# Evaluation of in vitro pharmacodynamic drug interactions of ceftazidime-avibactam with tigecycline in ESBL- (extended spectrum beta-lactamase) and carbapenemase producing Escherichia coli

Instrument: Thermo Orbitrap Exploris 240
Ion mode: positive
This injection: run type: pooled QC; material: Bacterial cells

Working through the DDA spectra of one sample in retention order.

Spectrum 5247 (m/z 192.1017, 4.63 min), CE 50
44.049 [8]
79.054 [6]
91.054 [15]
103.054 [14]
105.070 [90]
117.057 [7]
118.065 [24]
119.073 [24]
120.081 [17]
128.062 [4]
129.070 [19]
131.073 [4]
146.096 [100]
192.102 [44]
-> Ion formula C11H14NO2+; adduct and structure open. Confidence 1.00.
Annotated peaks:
- 44.049: C2H6N+
- 79.054: C6H7+
- 91.054: C7H7+
- 103.054: C8H7+ (C3H7NO2 lost)
- 105.070: C8H9+ (C3H5NO2 lost)
- 118.065: C8H8N+ (C3H6O2 lost)
- 119.073: C8H9N+•
- 120.081: C8H10N+ (C3H4O2 lost)
- 129.070: C10H9+ (CH5NO2 lost)
- 146.096: C10H12N+ (CH2O2 lost)
- 192.102: precursor

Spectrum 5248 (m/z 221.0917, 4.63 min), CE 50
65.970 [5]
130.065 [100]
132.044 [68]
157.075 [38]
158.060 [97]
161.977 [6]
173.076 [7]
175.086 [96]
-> Likely formula C11H12N2O3 ([M+H]+, ion C11H13N2O3+). Confidence 0.95.
Ranked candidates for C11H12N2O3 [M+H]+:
- Oxindolylalanine, NC(CC1C(=O)Nc2ccccc21)C(=O)O: 0.49
- O=C(O)C1CC2c3ccccc3NOC2N1: 0.04
- 2-(3-amino-2-oxo-3,4-dihydro-1H-quinolin-4-yl)acetic acid, NC1C(=O)Nc2ccccc2C1CC(=O)O: 0.04
- O=C(O)C1CC2(O)c3ccccc3NC2N1: 0.03
- not listed: 0.40
Annotated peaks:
- 130.065: C9H8N+ (C2H5NO3 lost)
- 132.044: C8H6NO+ (C3H7NO2 lost)
- 157.075: C10H9N2+ (CH2O2 + H2O lost)
- 158.060: C10H8NO+ (CH5NO2 lost)
- 175.086: C10H11N2O+ (CH2O2 lost)

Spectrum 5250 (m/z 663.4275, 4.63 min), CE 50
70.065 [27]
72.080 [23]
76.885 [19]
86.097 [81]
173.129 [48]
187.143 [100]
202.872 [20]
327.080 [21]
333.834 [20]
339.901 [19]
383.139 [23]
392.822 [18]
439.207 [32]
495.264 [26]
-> Likely formula C15H29N3O5 ([2M+H]+, ion C30H59N6O10+). Another ion of the same compound would help confirm this. Confidence 0.90.
Annotated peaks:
- 70.065: C4H8N+
- 72.080: C4H10N+
- 86.097: C5H12N+
- 173.129: C8H17N2O2+
- 187.143: C9H19N2O2+
- 495.264: C20H39N4O10+

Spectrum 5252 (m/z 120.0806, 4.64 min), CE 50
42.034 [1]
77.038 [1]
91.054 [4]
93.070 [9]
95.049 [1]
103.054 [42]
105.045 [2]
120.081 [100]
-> Ion formula C8H10N+; adduct and structure open. Possibly formed in the source. Confidence 1.00.
Annotated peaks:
- 91.054: C7H7+ (CH3N lost)
- 93.070: C7H9+ (HCN lost)
- 103.054: C8H7+ (NH3 lost)
- 120.081: precursor

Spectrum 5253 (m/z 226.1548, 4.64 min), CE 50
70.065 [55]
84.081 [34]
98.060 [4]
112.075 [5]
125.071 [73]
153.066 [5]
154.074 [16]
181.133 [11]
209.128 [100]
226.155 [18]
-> Likely formula C11H19N3O2 ([M+H]+, ion C11H20N3O2+). Confidence 0.83.
Ranked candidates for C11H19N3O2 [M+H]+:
- NCCCCC1NC(=O)C2CCCN2C1=O: 0.30
- not listed: 0.70
Annotated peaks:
- 70.065: C4H8N+
- 84.081: C5H10N+
- 112.075: C6H10NO+
- 125.071: C6H9N2O+
- 153.066: C7H9N2O2+ (C4H11N lost)
- 154.074: C7H10N2O2+•
- 181.133: C10H17N2O+ (CH3NO lost)
- 209.128: C11H17N2O2+ (NH3 lost)
- 226.155: precursor
